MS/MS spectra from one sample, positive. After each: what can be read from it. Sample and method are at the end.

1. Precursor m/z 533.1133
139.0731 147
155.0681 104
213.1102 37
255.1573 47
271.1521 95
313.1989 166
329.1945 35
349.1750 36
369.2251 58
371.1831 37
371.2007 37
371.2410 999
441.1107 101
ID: Unassigned. tR 1054 s.

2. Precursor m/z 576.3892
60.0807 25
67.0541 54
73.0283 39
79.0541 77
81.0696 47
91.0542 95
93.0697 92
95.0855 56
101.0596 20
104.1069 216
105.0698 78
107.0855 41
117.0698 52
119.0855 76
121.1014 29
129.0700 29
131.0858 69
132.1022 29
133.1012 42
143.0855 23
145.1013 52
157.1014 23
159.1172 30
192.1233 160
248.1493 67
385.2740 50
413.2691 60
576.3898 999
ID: Ion formula C33H54NO7+; adduct and structure open. Confidence 0.99. tR 1053 s.

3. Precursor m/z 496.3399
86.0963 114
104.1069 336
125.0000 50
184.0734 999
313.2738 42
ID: lysophosphatidylcholine; LPC 16:0; C24H50NO7P; [M+H]+. tR 1093 s.

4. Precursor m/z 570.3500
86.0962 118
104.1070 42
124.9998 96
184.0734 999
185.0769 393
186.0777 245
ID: No annotation. tR 1066 s.

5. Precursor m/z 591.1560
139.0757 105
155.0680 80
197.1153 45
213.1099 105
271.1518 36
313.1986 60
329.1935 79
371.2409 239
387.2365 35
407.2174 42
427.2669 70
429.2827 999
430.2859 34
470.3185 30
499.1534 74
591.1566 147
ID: Unknown. tR 1102 s.

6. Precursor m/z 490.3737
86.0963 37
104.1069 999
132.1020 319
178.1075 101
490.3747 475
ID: Ion formula C26H52NO7+; adduct and structure open. Confidence 0.99. tR 1052 s.

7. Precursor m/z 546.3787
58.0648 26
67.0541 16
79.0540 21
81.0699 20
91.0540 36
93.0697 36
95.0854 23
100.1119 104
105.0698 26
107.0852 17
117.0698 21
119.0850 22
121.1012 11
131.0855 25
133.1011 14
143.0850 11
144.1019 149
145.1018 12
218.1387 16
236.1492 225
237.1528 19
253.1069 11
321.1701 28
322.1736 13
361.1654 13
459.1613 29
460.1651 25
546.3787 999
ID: Level 3: LDGTS 22:6 | C32H51NO6 | [M+H]+. tR 1047 s.

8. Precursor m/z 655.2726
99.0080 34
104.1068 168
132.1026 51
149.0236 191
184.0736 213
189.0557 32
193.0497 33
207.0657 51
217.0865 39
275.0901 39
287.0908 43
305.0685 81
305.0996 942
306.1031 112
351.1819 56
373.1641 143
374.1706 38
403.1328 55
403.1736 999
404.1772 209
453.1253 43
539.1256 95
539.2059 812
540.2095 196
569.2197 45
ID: C33H44NaO12+; most likely C33H44O12 as [M+Na]+. No structure assigned. Confidence 0.93. tR 1091 s.

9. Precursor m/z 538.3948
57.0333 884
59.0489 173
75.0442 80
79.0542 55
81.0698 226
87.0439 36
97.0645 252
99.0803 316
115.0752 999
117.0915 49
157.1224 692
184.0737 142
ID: C27H56NO9+; most likely C27H52O9 as [M+NH4]+. No structure assigned. Class: Organooxygen compounds. Confidence 0.93. tR 1097 s.

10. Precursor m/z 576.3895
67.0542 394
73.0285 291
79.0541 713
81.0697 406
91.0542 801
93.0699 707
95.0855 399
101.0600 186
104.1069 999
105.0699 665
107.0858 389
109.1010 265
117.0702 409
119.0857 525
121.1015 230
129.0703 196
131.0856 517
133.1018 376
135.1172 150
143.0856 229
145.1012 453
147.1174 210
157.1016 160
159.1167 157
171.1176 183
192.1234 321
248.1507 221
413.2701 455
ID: Ion formula C33H54NO7+; adduct and structure open. Confidence 0.91. tR 1062 s.

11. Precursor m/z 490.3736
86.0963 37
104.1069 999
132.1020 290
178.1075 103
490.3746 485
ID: Ion formula C26H52NO7+; adduct and structure open. Confidence 0.99. tR 1053 s.

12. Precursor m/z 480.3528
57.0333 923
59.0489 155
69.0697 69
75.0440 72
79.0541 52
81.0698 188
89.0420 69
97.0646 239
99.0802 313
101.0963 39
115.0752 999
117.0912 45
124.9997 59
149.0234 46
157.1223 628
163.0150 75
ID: C24H50NO8+; most likely C24H46O8 as [M+NH4]+. No structure assigned. Confidence 0.97. tR 1042 s.

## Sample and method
Source given for the study: environmental samples
Instrument: Q Exactive
Preparation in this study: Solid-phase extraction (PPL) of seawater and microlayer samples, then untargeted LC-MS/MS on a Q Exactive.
Material: total organic matter
Setting: seaspray mesocosm
Extract: solid-phase extraction (PPL)
Dataset: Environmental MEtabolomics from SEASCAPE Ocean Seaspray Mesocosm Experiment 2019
